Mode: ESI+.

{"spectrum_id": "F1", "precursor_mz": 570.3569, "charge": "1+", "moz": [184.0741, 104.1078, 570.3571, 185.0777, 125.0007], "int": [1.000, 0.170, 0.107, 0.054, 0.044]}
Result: lysophosphatidylcholine; LPC 22:5; C30H52NO7P; [M+H]+. Double-bond position and branching are not determined. tR 390 s.
Fragment ions: 570.3571 C30H53NO7P+ precursor; 184.0741 C5H15NO4P+; 125.0007 C2H6O4P+; 104.1078 C5H14NO+

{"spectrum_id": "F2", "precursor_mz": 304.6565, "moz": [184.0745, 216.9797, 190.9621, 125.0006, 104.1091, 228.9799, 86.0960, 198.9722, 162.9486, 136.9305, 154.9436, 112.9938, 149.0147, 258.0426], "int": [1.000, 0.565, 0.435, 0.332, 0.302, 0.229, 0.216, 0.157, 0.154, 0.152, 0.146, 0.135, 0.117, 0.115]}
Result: No confident match or formula. tR 391 s.

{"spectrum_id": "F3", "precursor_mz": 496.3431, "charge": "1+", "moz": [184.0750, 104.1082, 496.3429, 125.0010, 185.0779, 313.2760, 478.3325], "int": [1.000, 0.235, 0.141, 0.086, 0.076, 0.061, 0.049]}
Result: LPC 16:0, C24H50NO7P, [M+H]+; lysophosphatidylcholine by its class-specific fragments. tR 393 s.
Fragment ions: 496.3429 C24H51NO7P+ precursor; 478.3325 C24H49NO6P+ loss of H2O; 313.2760 C19H37O3+; 125.0010 C2H6O4P+; 104.1082 C5H14NO+

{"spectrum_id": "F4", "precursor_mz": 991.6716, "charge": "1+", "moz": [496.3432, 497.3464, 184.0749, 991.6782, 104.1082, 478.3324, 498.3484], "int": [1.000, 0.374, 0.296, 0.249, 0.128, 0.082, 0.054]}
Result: Composition C48H101N2O14P2+; not identified further. Class: Glycerophospholipids. tR 395 s.
Fragment ions: 991.6782 C48H101N2O14P2+ precursor; 104.1082 C5H14NO+

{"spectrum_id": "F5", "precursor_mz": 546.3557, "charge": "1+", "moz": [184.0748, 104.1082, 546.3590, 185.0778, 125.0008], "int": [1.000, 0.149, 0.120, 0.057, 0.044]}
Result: [M+H]+ of LPC 20:3, C28H52NO7P (rule-based lipid annotation). tR 395 s.
Fragment ions: 546.3590 C28H53NO7P+ precursor; 125.0008 C2H6O4P+; 104.1082 C5H14NO+

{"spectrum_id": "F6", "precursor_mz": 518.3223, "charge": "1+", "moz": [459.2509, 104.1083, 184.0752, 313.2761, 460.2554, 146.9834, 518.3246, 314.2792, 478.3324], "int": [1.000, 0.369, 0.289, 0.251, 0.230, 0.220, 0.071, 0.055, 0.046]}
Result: [M+Na]+ of C24H50NO7P. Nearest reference: LPC 16:0; the fit is partial. tR 395 s.
Fragment ions: 518.3246 C24H50NNaO7P+ precursor; 459.2509 C21H41NaO7P+ loss of C3H9N; 313.2761 C19H37O3+; 104.1083 C5H14NO+

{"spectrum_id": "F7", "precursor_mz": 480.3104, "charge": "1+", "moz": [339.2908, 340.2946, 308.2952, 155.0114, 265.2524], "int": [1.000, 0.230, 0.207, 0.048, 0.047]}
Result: Lipid: LPE 18:1 (C23H46NO7P, [M+H]+). tR 396 s.
Fragment ions: 339.2908 C21H39O3+; 308.2952 C20H38NO+; 265.2524 C18H33O+; 155.0114 C3H8O5P+

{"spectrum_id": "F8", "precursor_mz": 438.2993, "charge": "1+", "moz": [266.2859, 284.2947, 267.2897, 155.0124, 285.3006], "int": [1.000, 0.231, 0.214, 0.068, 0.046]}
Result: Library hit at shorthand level: LPE O-16:1 | C21H44NO6P | [M+H]+. Class: ether lysophosphatidylethanolamine. tR 398 s.
Fragment ions: 284.2947 C18H38NO+; 266.2859 C18H36N+

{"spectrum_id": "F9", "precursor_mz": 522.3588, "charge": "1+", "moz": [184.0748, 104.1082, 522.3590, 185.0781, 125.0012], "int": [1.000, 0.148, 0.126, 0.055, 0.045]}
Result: lysophosphatidylcholine; LPC 18:1; C26H52NO7P; [M+H]+. tR 403 s.
Fragment ions: 522.3590 C26H53NO7P+ precursor; 125.0012 C2H6O4P+; 104.1082 C5H14NO+

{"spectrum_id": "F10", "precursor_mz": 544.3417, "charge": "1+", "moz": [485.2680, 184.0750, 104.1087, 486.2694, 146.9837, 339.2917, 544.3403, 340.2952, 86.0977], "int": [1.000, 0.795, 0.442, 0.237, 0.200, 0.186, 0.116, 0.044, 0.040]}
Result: Likely formula C26H52NO7P ([M+Na]+, ion C26H52NNaO7P+). Class: Glycerophospholipids. tR 403 s.
Fragment ions: 544.3403 C26H52NNaO7P+ precursor; 485.2680 C23H43NaO7P+ loss of C3H9N; 339.2917 C21H39O3+; 146.9837 C4H4O4P+; 86.0977 C5H12N+

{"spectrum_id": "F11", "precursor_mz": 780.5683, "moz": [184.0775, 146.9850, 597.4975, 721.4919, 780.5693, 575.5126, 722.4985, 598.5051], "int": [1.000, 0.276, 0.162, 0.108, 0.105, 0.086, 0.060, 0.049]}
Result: Unknown. tR 411 s.

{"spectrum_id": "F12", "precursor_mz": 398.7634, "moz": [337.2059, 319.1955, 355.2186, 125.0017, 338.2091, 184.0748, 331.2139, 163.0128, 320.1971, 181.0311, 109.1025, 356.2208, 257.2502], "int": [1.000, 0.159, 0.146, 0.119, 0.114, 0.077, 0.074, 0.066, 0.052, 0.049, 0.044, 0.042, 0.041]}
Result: Unknown. tR 423 s.

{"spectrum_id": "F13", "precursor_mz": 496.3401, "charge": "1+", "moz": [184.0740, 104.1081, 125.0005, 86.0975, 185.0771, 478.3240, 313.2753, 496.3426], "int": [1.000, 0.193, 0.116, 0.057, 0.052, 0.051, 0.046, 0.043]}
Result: lysophosphatidylcholine; LPC 16:0; C24H50NO7P; [M+H]+. tR 426 s.
Fragment ions: 496.3426 C24H51NO7P+ precursor; 313.2753 C19H37O3+; 184.0740 C5H15NO4P+; 125.0005 C2H6O4P+; 104.1081 C5H14NO+; 86.0975 C5H12N+

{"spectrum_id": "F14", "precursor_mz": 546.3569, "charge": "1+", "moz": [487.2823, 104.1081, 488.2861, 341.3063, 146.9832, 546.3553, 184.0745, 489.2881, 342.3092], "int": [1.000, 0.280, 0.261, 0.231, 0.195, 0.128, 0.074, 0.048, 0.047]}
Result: [M+Na]+ of LPC 18:0, C26H54NO7P; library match, given at the level the spectrum supports. tR 433 s.
Fragment ions: 546.3553 C26H54NNaO7P+ precursor; 487.2823 C23H45NaO7P+ loss of C3H9N; 341.3063 C21H41O3+; 104.1081 C5H14NO+

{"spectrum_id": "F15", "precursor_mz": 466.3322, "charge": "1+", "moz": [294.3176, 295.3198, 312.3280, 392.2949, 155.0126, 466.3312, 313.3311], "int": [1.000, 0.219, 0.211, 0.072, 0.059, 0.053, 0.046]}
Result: Likely formula C23H48NO6P ([M+H]+, ion C23H49NO6P+). tR 434 s.
Fragment ions: 466.3312 C23H49NO6P+ precursor; 392.2949 C20H43NO4P+ loss of C3H6O2; 312.3280 C20H42NO+; 294.3176 C20H40N+
Chance of each structure for C23H48NO6P [M+H]+: CCCCCCCCC=CCCCCCCCCNCCOP(=O)(O)OCC(O)CO (in silico) 0.09; none of these 0.91

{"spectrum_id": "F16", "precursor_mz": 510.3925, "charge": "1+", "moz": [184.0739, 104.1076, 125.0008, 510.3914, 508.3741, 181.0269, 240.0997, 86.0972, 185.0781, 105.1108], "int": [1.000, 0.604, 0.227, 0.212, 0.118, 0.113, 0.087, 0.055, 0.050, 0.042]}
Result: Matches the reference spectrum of LPC O-18:0: C26H56NO6P, ion [M+H]+. The spectrum gives chain length, not branching or attachment site. Belongs to ether lysophosphatidylcholine. tR 451 s.
Fragment ions: 510.3914 C26H57NO6P+ precursor; 240.0997 C8H19NO5P+; 184.0739 C5H15NO4P+; 181.0269 C5H10O5P+; 125.0008 C2H6O4P+; 104.1076 C5H14NO+

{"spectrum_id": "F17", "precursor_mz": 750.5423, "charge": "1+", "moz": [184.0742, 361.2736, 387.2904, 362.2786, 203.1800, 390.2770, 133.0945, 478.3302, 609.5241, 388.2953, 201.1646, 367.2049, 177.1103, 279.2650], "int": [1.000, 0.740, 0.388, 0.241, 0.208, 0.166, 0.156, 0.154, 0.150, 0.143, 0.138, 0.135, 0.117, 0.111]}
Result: Composition C43H77NO7P+; not identified further. Class: Glycerophospholipids. tR 460 s.
Fragment ions: 478.3302 C24H49NO6P+; 387.2904 C25H39O3+; 361.2736 C23H37O3+; 203.1800 C15H23+; 201.1646 C15H21+; 184.0742 C5H15NO4P+

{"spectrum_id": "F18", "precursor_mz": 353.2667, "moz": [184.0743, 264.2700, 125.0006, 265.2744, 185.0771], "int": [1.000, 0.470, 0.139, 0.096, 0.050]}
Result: Unassigned. tR 463 s.

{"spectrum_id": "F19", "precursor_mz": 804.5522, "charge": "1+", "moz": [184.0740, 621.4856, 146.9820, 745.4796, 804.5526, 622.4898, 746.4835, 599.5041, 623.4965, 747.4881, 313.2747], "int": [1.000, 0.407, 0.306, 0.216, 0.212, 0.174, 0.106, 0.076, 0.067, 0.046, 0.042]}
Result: Composition C44H80NNaO8P+; not identified further. Class: Glycerophospholipids. tR 529 s.
Fragment ions: 804.5526 C44H80NNaO8P+ precursor; 745.4796 C41H71NaO8P+ loss of C3H9N; 313.2747 C19H37O3+; 146.9820 C2H5NaO4P+

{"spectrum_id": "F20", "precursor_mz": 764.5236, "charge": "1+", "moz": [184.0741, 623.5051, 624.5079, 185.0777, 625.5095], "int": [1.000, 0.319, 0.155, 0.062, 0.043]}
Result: Composition C43H75NO8P+; not identified further. Class: Glycerophospholipids. tR 529 s.
Fragment ions: 623.5051 C41H67O4+; 184.0741 C5H15NO4P+

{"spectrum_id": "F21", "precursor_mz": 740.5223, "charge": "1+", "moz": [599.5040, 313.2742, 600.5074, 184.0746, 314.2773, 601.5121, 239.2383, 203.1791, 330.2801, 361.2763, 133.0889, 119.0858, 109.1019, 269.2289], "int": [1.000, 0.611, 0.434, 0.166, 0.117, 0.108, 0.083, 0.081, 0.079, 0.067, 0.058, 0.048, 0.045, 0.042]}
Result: Composition C41H75NO8P+; not identified further. tR 550 s.
Fragment ions: 599.5040 C39H67O4+; 361.2763 C23H37O3+; 330.2801 C22H36NO+; 313.2742 C19H37O3+; 269.2289 C20H29+; 239.2383 C16H31O+; 203.1791 C15H23+; 119.0858 C9H11+; 109.1019 C8H13+

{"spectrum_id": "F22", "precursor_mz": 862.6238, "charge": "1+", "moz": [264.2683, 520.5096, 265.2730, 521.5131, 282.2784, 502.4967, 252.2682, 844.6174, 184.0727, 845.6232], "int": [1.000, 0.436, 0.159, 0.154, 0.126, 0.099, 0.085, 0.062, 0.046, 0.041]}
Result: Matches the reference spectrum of Hex2Cer 18:1;O2/16:0: C46H87NO13, ion [M+H]+. Compound class: dihexosylceramide. tR 558 s.
Fragment ions: 844.6174 C46H86NO12+ loss of H2O; 520.5096 C34H66NO2+; 502.4967 C34H64NO+; 282.2784 C18H36NO+; 264.2683 C18H34N+; 252.2682 C17H34N+

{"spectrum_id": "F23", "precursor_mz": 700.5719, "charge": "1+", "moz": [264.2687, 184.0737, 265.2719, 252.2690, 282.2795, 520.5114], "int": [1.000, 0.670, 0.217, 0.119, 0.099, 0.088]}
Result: HexCer 18:1;O2/16:0, C40H77NO8, [M+H]+; hexosylceramide by its class-specific fragments. tR 581 s.
Fragment ions: 520.5114 C34H66NO2+; 282.2795 C18H36NO+; 264.2687 C18H34N+; 252.2690 C17H34N+

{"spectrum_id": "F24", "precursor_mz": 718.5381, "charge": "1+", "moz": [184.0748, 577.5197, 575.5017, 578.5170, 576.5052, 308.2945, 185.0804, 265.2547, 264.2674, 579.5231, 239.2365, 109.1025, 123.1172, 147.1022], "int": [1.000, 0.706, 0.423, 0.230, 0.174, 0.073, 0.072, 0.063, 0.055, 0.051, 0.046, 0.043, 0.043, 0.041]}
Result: Composition C39H77NO8P+; not identified further. Class: Glycerophospholipids. tR 582 s.
Fragment ions: 578.5170 C36H68NO4+; 577.5197 C37H69O4+; 575.5017 C37H67O4+; 308.2945 C20H38NO+; 265.2547 C18H33O+; 264.2674 C18H34N+; 239.2365 C16H31O+; 147.1022 C7H15O3+; 123.1172 C9H15+; 109.1025 C8H13+

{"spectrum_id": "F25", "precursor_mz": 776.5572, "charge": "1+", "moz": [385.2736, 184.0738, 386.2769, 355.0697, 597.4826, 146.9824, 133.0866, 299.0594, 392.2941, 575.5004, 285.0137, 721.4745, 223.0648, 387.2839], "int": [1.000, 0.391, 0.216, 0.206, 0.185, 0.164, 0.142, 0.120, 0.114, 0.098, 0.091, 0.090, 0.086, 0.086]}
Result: Composition C45H79NO7P+; not identified further. Class: Glycerophospholipids. tR 583 s.
Fragment ions: 184.0738 C5H15NO4P+

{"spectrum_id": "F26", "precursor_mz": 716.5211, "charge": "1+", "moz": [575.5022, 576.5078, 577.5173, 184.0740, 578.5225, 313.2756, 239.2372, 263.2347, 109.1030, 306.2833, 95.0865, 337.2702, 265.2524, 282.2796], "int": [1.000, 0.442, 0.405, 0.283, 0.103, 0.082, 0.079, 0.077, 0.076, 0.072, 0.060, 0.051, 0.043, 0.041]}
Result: Composition C39H75NO8P+; not identified further. Class: Glycerophospholipids. tR 592 s.
Fragment ions: 575.5022 C37H67O4+; 313.2756 C19H37O3+; 282.2796 C18H36NO+; 265.2524 C18H33O+; 239.2372 C16H31O+; 184.0740 C5H15NO4P+; 95.0865 C7H11+

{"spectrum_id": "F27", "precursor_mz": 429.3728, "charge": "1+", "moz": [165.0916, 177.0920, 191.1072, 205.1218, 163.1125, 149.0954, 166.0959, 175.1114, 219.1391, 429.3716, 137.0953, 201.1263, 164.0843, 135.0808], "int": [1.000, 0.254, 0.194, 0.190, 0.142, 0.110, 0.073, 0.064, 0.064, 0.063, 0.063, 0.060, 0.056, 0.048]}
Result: Composition C29H49O2+; not identified further. Class: Prenol lipids. tR 593 s.
Fragment ions: 429.3716 C29H49O2+ precursor; 219.1391 C14H19O2+; 205.1218 C13H17O2+; 201.1263 C14H17O+; 191.1072 C12H15O2+; 177.0920 C11H13O2+; 175.1114 C12H15O+; 165.0916 C10H13O2+; 163.1125 C11H15O+; 149.0954 C10H13O+; 137.0953 C9H13O+; 135.0808 C9H11O+
Chance of each structure: Cc1c(C)c2c(c(C)c1O)C=CC(C)(CCCC(C)CCCC(C)CCCC(C)C)O2 as [M+H]+ 0.12; Tocopherylquinone, CC1=C(C)C(=O)C(CCC(C)(O)CCCC(C)CCCC(C)CCCC(C)C)=C(C)C1=O as [M+H-H2O]+ 0.09; Cc1c(C)c2c(c(C)c1O)CCC(C)(CCCC(C)CCCC(C)CCCC(C)(C)O)O2 as [M+H-H2O]+ 0.04; 13-hydroxy-alpha-tocopherol, Cc1c(C)c2c(c(C)c1O)CCC(C)(CCCC(C)CCCC(C)CCCC(C)CO)O2 as [M+H-H2O]+ 0.03; none of these 0.72

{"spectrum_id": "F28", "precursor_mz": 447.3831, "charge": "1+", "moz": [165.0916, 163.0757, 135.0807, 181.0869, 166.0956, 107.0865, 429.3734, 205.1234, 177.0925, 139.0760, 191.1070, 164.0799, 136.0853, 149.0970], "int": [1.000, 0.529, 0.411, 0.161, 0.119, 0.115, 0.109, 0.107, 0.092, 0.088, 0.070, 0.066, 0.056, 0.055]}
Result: Composition C29H51O3+; not identified further. Class: Prenol lipids. tR 606 s.
Fragment ions: 429.3734 C29H49O2+ loss of H2O; 205.1234 C13H17O2+; 191.1070 C12H15O2+; 181.0869 C10H13O3+; 177.0925 C11H13O2+; 165.0916 C10H13O2+; 163.0757 C10H11O2+; 149.0970 C10H13O+; 139.0760 C8H11O2+; 135.0807 C9H11O+; 107.0865 C8H11+

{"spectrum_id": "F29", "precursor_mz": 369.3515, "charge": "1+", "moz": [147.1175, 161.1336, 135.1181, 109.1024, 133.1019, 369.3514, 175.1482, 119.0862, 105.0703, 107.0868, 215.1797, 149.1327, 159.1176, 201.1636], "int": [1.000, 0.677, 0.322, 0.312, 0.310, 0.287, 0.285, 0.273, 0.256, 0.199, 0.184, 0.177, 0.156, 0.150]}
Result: Composition C27H45+; not identified further. Class: Steroids and steroid derivatives. tR 613 s.
Fragment ions: 369.3514 C27H45+ precursor; 215.1797 C16H23+; 201.1636 C15H21+; 175.1482 C13H19+; 161.1336 C12H17+; 159.1176 C12H15+; 149.1327 C11H17+; 147.1175 C11H15+; 135.1181 C10H15+; 133.1019 C10H13+; 119.0862 C9H11+; 109.1024 C8H13+; 107.0868 C8H11+; 105.0703 C8H9+

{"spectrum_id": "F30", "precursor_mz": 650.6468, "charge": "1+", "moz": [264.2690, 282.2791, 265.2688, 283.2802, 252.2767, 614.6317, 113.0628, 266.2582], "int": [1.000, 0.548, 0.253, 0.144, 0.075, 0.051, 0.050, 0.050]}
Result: Level 3: Cer 18:1;O2/24:0 | C42H83NO3 | [M+H]+. tR 620 s.
Fragment ions: 282.2791 C18H36NO+; 264.2690 C18H34N+

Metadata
Sample origin: Homo sapiens
Instrument: maXis
Material: plasma
Data set: S aureus infection biomarkers
MassIVE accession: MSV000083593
